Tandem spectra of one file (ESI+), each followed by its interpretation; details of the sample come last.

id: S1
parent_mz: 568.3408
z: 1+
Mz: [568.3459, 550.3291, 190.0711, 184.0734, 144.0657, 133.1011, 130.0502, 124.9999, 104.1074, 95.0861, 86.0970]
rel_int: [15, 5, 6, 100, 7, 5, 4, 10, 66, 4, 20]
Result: Lipid: LPC 22:6 (C30H50NO7P, [M+H]+). The chain is known only by its carbons and double bonds. Retention time: 10.1 min.
Peak assignments: 86.0970 C5H12N+; 95.0861 C7H11+; 104.1074 C5H14NO+; 124.9999 C2H6O4P+; 130.0502 C5H8NO3+; 133.1011 C10H13+; 144.0657 C6H10NO3+; 184.0734 C5H15NO4P+; 550.3291 C30H49NO6P+ (H2O lost); 568.3459 precursor

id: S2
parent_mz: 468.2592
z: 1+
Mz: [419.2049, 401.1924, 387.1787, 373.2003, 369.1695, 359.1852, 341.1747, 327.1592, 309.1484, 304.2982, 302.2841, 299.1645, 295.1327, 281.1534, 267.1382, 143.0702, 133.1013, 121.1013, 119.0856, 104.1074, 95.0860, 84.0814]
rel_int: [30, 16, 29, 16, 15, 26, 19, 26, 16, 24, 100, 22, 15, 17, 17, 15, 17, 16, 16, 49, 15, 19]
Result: Ion formula C24H38NO8+; adduct and structure open. Retention time: 10.1 min.
Peak assignments: 95.0860 C7H11+; 119.0856 C9H11+; 121.1013 C9H13+; 133.1013 C10H13+; 143.0702 C7H11O3+; 302.2841 C21H36N+ (C3H2O8 lost); 341.1747 C21H25O4+ (C3H13NO4 lost)

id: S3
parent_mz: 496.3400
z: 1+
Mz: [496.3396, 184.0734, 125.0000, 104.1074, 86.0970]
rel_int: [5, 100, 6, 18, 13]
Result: Level 3: LPC 16:0 | C24H50NO7P | [M+H]+. Branching and the place of the chain on the backbone are not determined. Retention time: 10.2 min.
Peak assignments: 86.0970 C5H12N+; 104.1074 C5H14NO+; 125.0000 C2H6O4P+; 184.0734 C5H15NO4P+; 496.3396 precursor

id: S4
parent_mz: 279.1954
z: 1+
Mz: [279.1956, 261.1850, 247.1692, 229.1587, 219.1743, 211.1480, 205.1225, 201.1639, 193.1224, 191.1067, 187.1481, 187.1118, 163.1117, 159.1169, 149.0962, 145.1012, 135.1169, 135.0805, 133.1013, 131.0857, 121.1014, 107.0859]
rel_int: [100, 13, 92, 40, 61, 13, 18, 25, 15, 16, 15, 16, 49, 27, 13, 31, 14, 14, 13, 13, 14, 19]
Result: Ion formula C17H27O3+; adduct and structure open. Retention time: 10.2 min.
Peak assignments: 107.0859 C8H11+ (C9H16O3 lost); 121.1014 C9H13+ (C8H14O3 lost); 131.0857 C10H11+ (C7H16O3 lost); 133.1013 C10H13+ (C7H14O3 lost); 135.0805 C9H11O+ (C8H16O2 lost); 135.1169 C10H15+ (C7H12O3 lost); 145.1012 C11H13+ (C6H14O3 lost); 149.0962 C10H13O+ (C7H14O2 lost); 159.1169 C12H15+ (C5H12O3 lost); 163.1117 C11H15O+ (C6H12O2 lost); 187.1481 C14H19+ (C3H8O3 lost); 191.1067 C12H15O2+ (C5H12O lost); 193.1224 C12H17O2+ (C5H10O lost); 201.1639 C15H21+ (C2H6O3 lost); 205.1225 C13H17O2+ (C4H10O lost); 211.1480 C16H19+ (CH8O3 lost); 219.1743 C15H23O+ (C2H4O2 lost); 229.1587 C16H21O+ (CH6O2 lost); 247.1692 C16H23O2+ (CH4O lost); 261.1850 C17H25O2+ (H2O lost); 279.1956 precursor

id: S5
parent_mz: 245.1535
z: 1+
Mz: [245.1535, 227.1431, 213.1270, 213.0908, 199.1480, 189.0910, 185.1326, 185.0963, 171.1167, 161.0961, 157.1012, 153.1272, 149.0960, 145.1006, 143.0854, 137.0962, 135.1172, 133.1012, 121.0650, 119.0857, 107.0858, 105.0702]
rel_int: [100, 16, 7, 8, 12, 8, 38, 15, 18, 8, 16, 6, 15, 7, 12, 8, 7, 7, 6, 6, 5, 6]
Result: Ion formula C16H21O2+; adduct and structure open. Retention time: 10.2 min.
Peak assignments: 105.0702 C8H9+ (C8H12O2 lost); 107.0858 C8H11+ (C8H10O2 lost); 119.0857 C9H11+ (C7H10O2 lost); 121.0650 C8H9O+ (C8H12O lost); 133.1012 C10H13+ (C6H8O2 lost); 135.1172 C10H15+ (C6H6O2 lost); 137.0962 C9H13O+ (C7H8O lost); 143.0854 C11H11+ (C5H10O2 lost); 145.1006 C11H13+ (C5H8O2 lost); 149.0960 C10H13O+ (C6H8O lost); 153.1272 C10H17O+ (C6H4O lost); 157.1012 C12H13+ (C4H8O2 lost); 161.0961 C11H13O+ (C5H8O lost); 171.1167 C13H15+ (C3H6O2 lost); 185.0963 C13H13O+ (C3H8O lost); 185.1326 C14H17+ (C2H4O2 lost); 189.0910 C12H13O2+ (C4H8 lost); 199.1480 C15H19+ (CH2O2 lost); 227.1431 C16H19O+ (H2O lost); 245.1535 precursor

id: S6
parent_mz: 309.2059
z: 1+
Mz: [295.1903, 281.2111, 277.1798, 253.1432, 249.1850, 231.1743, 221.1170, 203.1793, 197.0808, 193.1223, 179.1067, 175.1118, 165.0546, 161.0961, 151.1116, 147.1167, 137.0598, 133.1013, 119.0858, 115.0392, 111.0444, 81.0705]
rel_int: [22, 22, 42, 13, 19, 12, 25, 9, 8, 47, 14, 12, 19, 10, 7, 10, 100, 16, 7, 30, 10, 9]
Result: Ion formula C18H29O4+; adduct and structure open. Retention time: 10.5 min.
Peak assignments: 81.0705 C6H9+; 111.0444 C6H7O2+ (C12H22O2 lost); 115.0392 C5H7O3+ (C13H22O lost); 119.0858 C9H11+ (C9H18O4 lost); 133.1013 C10H13+ (C8H16O4 lost); 137.0598 C8H9O2+ (C10H20O2 lost); 147.1167 C11H15+ (C7H14O4 lost); 151.1116 C10H15O+ (C8H14O3 lost); 161.0961 C11H13O+ (C7H16O3 lost); 165.0546 C9H9O3+ (C9H20O lost); 175.1118 C12H15O+ (C6H14O3 lost); 179.1067 C11H15O2+ (C7H14O2 lost); 193.1223 C12H17O2+ (C6H12O2 lost); 197.0808 C10H13O4+ (C8H16 lost); 203.1793 C15H23+ (C3H6O4 lost); 221.1170 C13H17O3+ (C5H12O lost); 231.1743 C16H23O+ (C2H6O3 lost); 249.1850 C16H25O2+ (C2H4O2 lost); 277.1798 C17H25O3+ (CH4O lost); 281.2111 C17H29O3+ (CO lost); 295.1903 C17H27O4+ (CH2 lost)

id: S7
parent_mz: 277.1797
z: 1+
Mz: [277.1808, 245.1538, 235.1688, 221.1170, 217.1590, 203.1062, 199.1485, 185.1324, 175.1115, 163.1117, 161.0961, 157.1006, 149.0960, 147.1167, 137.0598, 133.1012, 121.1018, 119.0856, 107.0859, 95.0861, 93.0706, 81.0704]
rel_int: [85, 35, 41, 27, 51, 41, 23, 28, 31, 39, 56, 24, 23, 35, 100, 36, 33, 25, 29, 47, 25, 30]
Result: Ion formula C17H25O3+; adduct and structure open. Retention time: 10.6 min.
Candidates for C17H24O3 [M+H]+, with the chance of each: shogaol, CCCCCC=CC(=O)CCc1ccc(O)c(OC)c1 0.10; something else 0.90
Peak assignments: 81.0704 C6H9+ (C11H16O3 lost); 93.0706 C7H9+ (C10H16O3 lost); 95.0861 C7H11+ (C10H14O3 lost); 107.0859 C8H11+ (C9H14O3 lost); 119.0856 C9H11+ (C8H14O3 lost); 121.1018 C9H13+ (C8H12O3 lost); 133.1012 C10H13+ (C7H12O3 lost); 137.0598 C8H9O2+ (C9H16O lost); 147.1167 C11H15+ (C6H10O3 lost); 149.0960 C10H13O+ (C7H12O2 lost); 161.0961 C11H13O+ (C6H12O2 lost); 163.1117 C11H15O+ (C6H10O2 lost); 175.1115 C12H15O+ (C5H10O2 lost); 185.1324 C14H17+ (C3H8O3 lost); 199.1485 C15H19+ (C2H6O3 lost); 217.1590 C15H21O+ (C2H4O2 lost); 221.1170 C13H17O3+ (C4H8 lost); 245.1538 C16H21O2+ (CH4O lost); 277.1808 precursor

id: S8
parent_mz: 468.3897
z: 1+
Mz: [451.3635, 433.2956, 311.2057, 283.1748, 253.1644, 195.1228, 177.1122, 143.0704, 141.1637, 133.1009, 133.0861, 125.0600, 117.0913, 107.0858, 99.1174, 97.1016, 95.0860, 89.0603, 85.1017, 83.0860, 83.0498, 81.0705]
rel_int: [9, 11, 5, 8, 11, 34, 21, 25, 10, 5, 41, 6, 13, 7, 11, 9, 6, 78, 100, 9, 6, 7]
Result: C24H54NO7+; most likely C24H50O7 as [M+NH4]+. No structure assigned. Class: Organooxygen compounds. Retention time: 10.8 min.
Candidates for C24H50O7 [M+NH4]+, with the chance of each: CCCCCCCCCCOCC(C)OCC(C)OCCOCCOCCOCCO (in silico) 0.15; something else 0.85
Peak assignments: 81.0705 C6H9+; 83.0498 C5H7O+; 83.0860 C6H11+; 85.1017 C6H13+; 95.0860 C7H11+; 97.1016 C7H13+; 99.1174 C7H15+; 107.0858 C8H11+; 117.0913 C6H13O2+; 125.0600 C7H9O2+; 133.1009 C10H13+; 141.1637 C10H21+; 143.0704 C7H11O3+; 195.1228 C8H19O5+; 253.1644 C11H25O6+; 451.3635 C24H51O7+ (NH3 lost)

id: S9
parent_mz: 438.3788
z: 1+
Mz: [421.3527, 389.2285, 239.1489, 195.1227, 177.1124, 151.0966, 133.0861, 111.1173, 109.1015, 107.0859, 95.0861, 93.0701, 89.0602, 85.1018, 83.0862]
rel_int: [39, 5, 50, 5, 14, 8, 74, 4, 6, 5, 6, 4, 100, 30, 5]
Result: C23H52NO6+; most likely C23H48O6 as [M+NH4]+. No structure assigned. Class: Organooxygen compounds. Retention time: 10.9 min.
Candidates for C23H48O6 [M+NH4]+, with the chance of each: 2-[2-[2-[2-(2-tridecoxyethoxy)ethoxy]ethoxy]ethoxy]ethanol, CCCCCCCCCCCCCOCCOCCOCCOCCOCCO 0.30; something else 0.70
Peak assignments: 83.0862 C6H11+; 85.1018 C6H13+; 93.0701 C7H9+; 95.0861 C7H11+; 107.0859 C8H11+; 109.1015 C8H13+; 111.1173 C8H15+; 151.0966 C6H15O4+; 195.1227 C8H19O5+; 239.1489 C10H23O6+ (C13H29N lost); 421.3527 C23H49O6+ (NH3 lost)

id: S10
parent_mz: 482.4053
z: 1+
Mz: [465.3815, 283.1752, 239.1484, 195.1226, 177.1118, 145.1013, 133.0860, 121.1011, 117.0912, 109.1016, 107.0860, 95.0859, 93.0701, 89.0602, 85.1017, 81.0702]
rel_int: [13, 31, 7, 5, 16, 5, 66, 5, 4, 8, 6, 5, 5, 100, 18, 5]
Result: C25H56NO7+; most likely C25H52O7 as [M+NH4]+. No structure assigned. Class: Organooxygen compounds. Retention time: 11.0 min.
Candidates for C25H52O7 [M+NH4]+, with the chance of each: CCCCCCCCCCCCCOCCOCCOCCOCCOCCOCCO 0.30; CC(C)CCCCCCCCCCOCCOCCOCCOCCOCCOCCO 0.09; something else 0.61
Peak assignments: 81.0702 C6H9+; 85.1017 C6H13+; 93.0701 C7H9+; 95.0859 C7H11+; 107.0860 C8H11+; 109.1016 C8H13+; 117.0912 C6H13O2+; 121.1011 C9H13+; 145.1013 C11H13+; 195.1226 C8H19O5+; 283.1752 C12H27O7+ (C13H29N lost)

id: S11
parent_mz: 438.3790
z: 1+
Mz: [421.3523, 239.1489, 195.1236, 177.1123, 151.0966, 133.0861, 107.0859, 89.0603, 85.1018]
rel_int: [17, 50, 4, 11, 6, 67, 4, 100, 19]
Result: C23H52NO6+; most likely C23H48O6 as [M+NH4]+. No structure assigned. Class: Organooxygen compounds. Retention time: 11.0 min.
Candidates for C23H48O6 [M+NH4]+, with the chance of each: 2-[2-[2-[2-(2-tridecoxyethoxy)ethoxy]ethoxy]ethoxy]ethanol, CCCCCCCCCCCCCOCCOCCOCCOCCOCCO 0.30; something else 0.70
Peak assignments: 85.1018 C6H13+; 107.0859 C8H11+; 151.0966 C6H15O4+; 195.1236 C8H19O5+; 239.1489 C10H23O6+ (C13H29N lost); 421.3523 C23H49O6+ (NH3 lost)

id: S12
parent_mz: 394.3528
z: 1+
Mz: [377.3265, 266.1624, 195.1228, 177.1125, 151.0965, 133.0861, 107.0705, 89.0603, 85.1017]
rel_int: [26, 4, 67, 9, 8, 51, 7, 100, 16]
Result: C21H48NO5+; most likely C21H44O5 as [M+NH4]+. No structure assigned. Class: Organooxygen compounds. Retention time: 11.0 min.
Candidates for C21H44O5 [M+NH4]+, with the chance of each: 2-[2-[2-(2-tridecoxyethoxy)ethoxy]ethoxy]ethanol, CCCCCCCCCCCCCOCCOCCOCCOCCO 0.13; 2-[2-[2-(2-tridecan-7-yloxyethoxy)ethoxy]ethoxy]ethanol, CCCCCCC(CCCCCC)OCCOCCOCCOCCO 0.06; CCCCCCCCCCCC(C)OCCOCCOCCOCCO (in silico) 0.04; something else 0.77
Peak assignments: 85.1017 C6H13+; 107.0705 C4H11O3+; 151.0965 C6H15O4+; 195.1228 C8H19O5+ (C13H29N lost); 377.3265 C21H45O5+ (NH3 lost)

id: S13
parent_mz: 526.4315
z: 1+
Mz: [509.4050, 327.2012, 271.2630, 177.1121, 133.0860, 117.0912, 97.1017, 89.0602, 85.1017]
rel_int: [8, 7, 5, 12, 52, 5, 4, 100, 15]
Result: C27H60NO8+; most likely C27H56O8 as [M+NH4]+. No structure assigned. Class: Organooxygen compounds. Retention time: 11.1 min.
Candidates for C27H56O8 [M+NH4]+, with the chance of each: CCCCCCCCCCCCCOCCOCCOCCOCCOCCOCCOCCO 0.19; CCCCCCCCCCCC(C)OCCOCCOCCOCCOCCOCCOCCO (in silico) 0.10; something else 0.71
Peak assignments: 85.1017 C6H13+; 97.1017 C7H13+; 117.0912 C6H13O2+; 271.2630 C17H35O2+; 509.4050 C27H57O8+ (NH3 lost)

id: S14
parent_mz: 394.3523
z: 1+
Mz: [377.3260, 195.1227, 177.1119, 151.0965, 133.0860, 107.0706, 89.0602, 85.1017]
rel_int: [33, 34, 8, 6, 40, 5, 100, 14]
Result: C21H48NO5+; most likely C21H44O5 as [M+NH4]+. No structure assigned. Class: Organooxygen compounds. Retention time: 11.1 min.
Candidates for C21H44O5 [M+NH4]+, with the chance of each: 2-[2-[2-(2-tridecoxyethoxy)ethoxy]ethoxy]ethanol, CCCCCCCCCCCCCOCCOCCOCCOCCO 0.13; 2-[2-[2-(2-tridecan-7-yloxyethoxy)ethoxy]ethoxy]ethanol, CCCCCCC(CCCCCC)OCCOCCOCCOCCO 0.06; CCCCCCCCCCCC(C)OCCOCCOCCOCCO (in silico) 0.04; something else 0.77
Peak assignments: 85.1017 C6H13+; 107.0706 C4H11O3+; 151.0965 C6H15O4+; 195.1227 C8H19O5+ (C13H29N lost)

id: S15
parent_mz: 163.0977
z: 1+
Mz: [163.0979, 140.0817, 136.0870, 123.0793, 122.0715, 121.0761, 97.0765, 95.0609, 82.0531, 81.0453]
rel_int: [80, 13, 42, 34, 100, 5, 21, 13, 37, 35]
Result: Ion formula C8H11N4+; adduct and structure open. Retention time: 11.2 min.
Peak assignments: 81.0453 C4H5N2+ (C4H6N2 lost); 95.0609 C5H7N2+ (C3H4N2 lost); 97.0765 C5H9N2+ (C3H2N2 lost); 121.0761 C7H9N2+ (CH2N2 lost); 122.0715 C6H8N3+ (C2H3N lost); 123.0793 C6H9N3+•; 136.0870 C7H10N3+ (HCN lost); 163.0979 precursor

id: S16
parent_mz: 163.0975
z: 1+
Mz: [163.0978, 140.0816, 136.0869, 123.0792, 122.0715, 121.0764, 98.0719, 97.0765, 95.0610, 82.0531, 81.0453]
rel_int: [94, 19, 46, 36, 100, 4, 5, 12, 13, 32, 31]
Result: Ion formula C8H11N4+; adduct and structure open. Retention time: 11.3 min.
Peak assignments: 81.0453 C4H5N2+ (C4H6N2 lost); 95.0610 C5H7N2+ (C3H4N2 lost); 97.0765 C5H9N2+ (C3H2N2 lost); 98.0719 C4H8N3+ (C4H3N lost); 121.0764 C7H9N2+ (CH2N2 lost); 122.0715 C6H8N3+ (C2H3N lost); 123.0792 C6H9N3+•; 136.0869 C7H10N3+ (HCN lost); 163.0978 precursor

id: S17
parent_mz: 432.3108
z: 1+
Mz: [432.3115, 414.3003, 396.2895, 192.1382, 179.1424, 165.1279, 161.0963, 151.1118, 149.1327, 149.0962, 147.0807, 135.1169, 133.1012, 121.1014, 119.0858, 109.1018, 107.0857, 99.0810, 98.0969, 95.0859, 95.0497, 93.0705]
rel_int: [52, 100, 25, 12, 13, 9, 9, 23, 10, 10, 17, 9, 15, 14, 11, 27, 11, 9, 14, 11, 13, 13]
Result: Ion formula C26H42NO4+; adduct and structure open. Retention time: 11.4 min.
Peak assignments: 93.0705 C7H9+; 95.0497 C6H7O+; 95.0859 C7H11+; 98.0969 C6H12N+; 99.0810 C6H11O+; 107.0857 C8H11+; 109.1018 C8H13+; 119.0858 C9H11+; 121.1014 C9H13+; 133.1012 C10H13+; 135.1169 C10H15+; 147.0807 C10H11O+; 149.0962 C10H13O+; 149.1327 C11H17+; 151.1118 C10H15O+; 161.0963 C11H13O+; 165.1279 C11H17O+; 192.1382 C12H18NO+; 414.3003 C26H40NO3+ (H2O lost); 432.3115 precursor

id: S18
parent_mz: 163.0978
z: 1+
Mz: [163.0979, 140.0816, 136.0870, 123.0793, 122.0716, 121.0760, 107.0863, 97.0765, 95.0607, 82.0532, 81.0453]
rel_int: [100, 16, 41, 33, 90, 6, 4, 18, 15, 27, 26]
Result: Ion formula C8H11N4+; adduct and structure open. Retention time: 11.4 min.
Peak assignments: 81.0453 C4H5N2+ (C4H6N2 lost); 95.0607 C5H7N2+ (C3H4N2 lost); 97.0765 C5H9N2+ (C3H2N2 lost); 121.0760 C7H9N2+ (CH2N2 lost); 122.0716 C6H8N3+ (C2H3N lost); 123.0793 C6H9N3+•; 136.0870 C7H10N3+ (HCN lost); 163.0979 precursor

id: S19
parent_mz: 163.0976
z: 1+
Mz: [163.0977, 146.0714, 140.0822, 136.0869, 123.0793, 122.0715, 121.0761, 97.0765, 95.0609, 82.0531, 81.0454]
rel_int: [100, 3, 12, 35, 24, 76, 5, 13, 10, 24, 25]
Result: Ion formula C8H11N4+; adduct and structure open. Retention time: 12.7 min.
Peak assignments: 81.0454 C4H5N2+ (C4H6N2 lost); 95.0609 C5H7N2+ (C3H4N2 lost); 97.0765 C5H9N2+ (C3H2N2 lost); 121.0761 C7H9N2+ (CH2N2 lost); 122.0715 C6H8N3+ (C2H3N lost); 123.0793 C6H9N3+•; 136.0869 C7H10N3+ (HCN lost); 146.0714 C8H8N3+ (NH3 lost); 163.0977 precursor

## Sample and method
Source given for the study: environmental samples
Instrument: Q Exactive
Sample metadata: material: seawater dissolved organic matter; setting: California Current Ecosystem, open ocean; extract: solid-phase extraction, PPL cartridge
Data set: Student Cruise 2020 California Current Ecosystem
Tags: DOM, Ocean, CCE
Repository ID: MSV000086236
